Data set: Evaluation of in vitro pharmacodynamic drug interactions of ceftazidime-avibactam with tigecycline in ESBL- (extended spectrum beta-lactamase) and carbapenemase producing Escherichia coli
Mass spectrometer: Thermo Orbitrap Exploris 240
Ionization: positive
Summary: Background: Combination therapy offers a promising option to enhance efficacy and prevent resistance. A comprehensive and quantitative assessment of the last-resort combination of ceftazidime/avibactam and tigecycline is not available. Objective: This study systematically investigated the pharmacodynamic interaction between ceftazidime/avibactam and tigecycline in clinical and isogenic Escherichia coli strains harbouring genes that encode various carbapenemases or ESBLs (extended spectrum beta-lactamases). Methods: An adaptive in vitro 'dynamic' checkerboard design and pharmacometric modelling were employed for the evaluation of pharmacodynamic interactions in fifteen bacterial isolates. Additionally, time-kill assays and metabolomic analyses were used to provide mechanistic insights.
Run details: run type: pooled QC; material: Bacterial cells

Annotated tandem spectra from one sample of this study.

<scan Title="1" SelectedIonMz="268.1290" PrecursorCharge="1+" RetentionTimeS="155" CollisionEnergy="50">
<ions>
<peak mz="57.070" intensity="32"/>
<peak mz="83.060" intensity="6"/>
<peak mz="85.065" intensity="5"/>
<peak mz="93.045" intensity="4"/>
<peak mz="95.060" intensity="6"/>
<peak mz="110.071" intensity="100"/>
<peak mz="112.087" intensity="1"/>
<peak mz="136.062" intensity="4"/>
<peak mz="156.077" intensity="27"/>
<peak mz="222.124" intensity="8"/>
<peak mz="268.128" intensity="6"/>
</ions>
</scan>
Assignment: Likely formula C12H17N3O4 ([M+H]+, ion C12H18N3O4+). Likely class: Carboxylic acids and derivatives.
Peaks: 57.070 = C4H9+; 83.060 = C4H7N2+; 85.065 = C5H9O+; 95.060 = C5H7N2+; 110.071 = C5H8N3+; 156.077 = C6H10N3O2+; 222.124 = C11H16N3O2+ loss of CH2O2; 268.128 = precursor

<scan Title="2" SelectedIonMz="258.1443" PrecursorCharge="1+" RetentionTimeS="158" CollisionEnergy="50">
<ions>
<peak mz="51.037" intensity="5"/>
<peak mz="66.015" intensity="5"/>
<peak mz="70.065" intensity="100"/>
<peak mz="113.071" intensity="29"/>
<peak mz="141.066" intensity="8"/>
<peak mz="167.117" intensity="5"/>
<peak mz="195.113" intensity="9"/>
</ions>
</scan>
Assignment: Likely formula C11H19N3O4 ([M+H]+, ion C11H20N3O4+).
Chance of each structure for C11H19N3O4 [M+H]+: 0.14 CC(C)C(NC(=O)C1CCCN1C(N)=O)C(=O)O (in silico); 0.06 CC(C)C(NC(N)=O)C(=O)N1CCCC1C(=O)O; 0.80 something else
Peaks: 70.065 = C4H8N+; 113.071 = C5H9N2O+; 141.066 = C6H9N2O2+; 167.117 = C9H15N2O+ loss of C2H5NO3; 195.113 = C10H15N2O2+ loss of CH5NO2

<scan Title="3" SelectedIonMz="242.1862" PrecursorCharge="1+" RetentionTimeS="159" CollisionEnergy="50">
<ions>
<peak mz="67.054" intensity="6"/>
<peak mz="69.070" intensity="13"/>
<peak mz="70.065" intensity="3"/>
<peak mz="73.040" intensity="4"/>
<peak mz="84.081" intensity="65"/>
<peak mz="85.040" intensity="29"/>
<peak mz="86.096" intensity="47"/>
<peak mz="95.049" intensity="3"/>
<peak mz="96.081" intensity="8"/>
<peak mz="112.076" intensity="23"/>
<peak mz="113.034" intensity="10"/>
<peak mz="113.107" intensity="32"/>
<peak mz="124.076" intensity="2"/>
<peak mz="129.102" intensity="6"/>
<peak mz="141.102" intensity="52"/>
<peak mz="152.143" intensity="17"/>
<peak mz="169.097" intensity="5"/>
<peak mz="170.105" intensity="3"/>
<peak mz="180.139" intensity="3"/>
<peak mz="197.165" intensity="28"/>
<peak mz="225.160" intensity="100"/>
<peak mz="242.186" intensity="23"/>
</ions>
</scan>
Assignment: Likely formula C12H23N3O2 ([M+H]+, ion C12H24N3O2+).
Chance of each structure for C12H23N3O2 [M+H]+: 0.34 3-(4-aminobutyl)-6-(2-methylpropyl)piperazine-2,5-dione, CC(C)CC1NC(=O)C(CCCCN)NC1=O; 0.12 3-(4-aminobutyl)-6-[(2S)-butan-2-yl]piperazine-2,5-dione, CCC(C)C1NC(=O)C(CCCCN)NC1=O (in silico); 0.54 something else
Peaks: 67.054 = C5H7+; 69.070 = C5H9+; 84.081 = C5H10N+; 85.040 = C3H5N2O+; 86.096 = C5H12N+; 96.081 = C6H10N+; 112.076 = C6H10NO+; 113.034 = C4H5N2O2+; 113.107 = C6H13N2+; 129.102 = C6H13N2O+; 141.102 = C7H13N2O+; 152.143 = C10H18N+ loss of C2H6N2O2; 169.097 = C8H13N2O2+ loss of C4H11N; 197.165 = C11H21N2O+ loss of CH3NO; 225.160 = C12H21N2O2+ loss of NH3; 242.186 = precursor

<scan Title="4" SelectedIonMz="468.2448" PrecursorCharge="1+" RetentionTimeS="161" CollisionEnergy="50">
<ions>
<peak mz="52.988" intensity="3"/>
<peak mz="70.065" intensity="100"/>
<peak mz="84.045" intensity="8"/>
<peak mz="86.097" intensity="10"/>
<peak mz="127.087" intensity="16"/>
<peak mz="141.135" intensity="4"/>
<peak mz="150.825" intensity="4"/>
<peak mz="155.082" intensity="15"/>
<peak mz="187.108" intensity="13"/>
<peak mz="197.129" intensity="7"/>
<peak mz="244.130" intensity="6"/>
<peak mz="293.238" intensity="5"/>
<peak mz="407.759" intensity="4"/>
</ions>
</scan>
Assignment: Likely formula C21H33N5O7 ([M+H]+, ion C21H34N5O7+).
Peaks: 70.065 = C4H8N+; 84.045 = C4H6NO+; 86.097 = C5H12N+; 127.087 = C6H11N2O+; 155.082 = C7H11N2O2+; 187.108 = C8H15N2O3+; 197.129 = C10H17N2O2+

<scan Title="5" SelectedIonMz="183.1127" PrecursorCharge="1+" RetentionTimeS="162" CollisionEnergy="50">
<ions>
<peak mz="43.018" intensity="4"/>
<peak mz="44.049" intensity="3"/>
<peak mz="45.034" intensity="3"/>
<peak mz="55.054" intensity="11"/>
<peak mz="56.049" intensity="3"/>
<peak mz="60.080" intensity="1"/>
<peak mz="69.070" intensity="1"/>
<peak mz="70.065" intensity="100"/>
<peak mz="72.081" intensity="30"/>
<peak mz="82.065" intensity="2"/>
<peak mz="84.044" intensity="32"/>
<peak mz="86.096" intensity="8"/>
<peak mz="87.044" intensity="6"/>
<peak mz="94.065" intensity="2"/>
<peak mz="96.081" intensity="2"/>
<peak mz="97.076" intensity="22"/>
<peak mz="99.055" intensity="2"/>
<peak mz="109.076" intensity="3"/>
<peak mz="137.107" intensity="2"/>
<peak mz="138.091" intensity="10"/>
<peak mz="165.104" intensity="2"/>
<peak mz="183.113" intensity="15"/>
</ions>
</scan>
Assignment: Composition C9H15N2O2+; not identified further.
Peaks: 43.018 = C2H3O+; 55.054 = C4H7+; 70.065 = C4H8N+; 72.081 = C4H10N+; 84.044 = C4H6NO+ loss of C5H9NO; 86.096 = C5H12N+ loss of C4H3NO2; 87.044 = C4H7O2+ loss of C5H8N2; 97.076 = C5H9N2+ loss of C4H6O2; 138.091 = C8H12NO+ loss of CH3NO; 183.113 = precursor
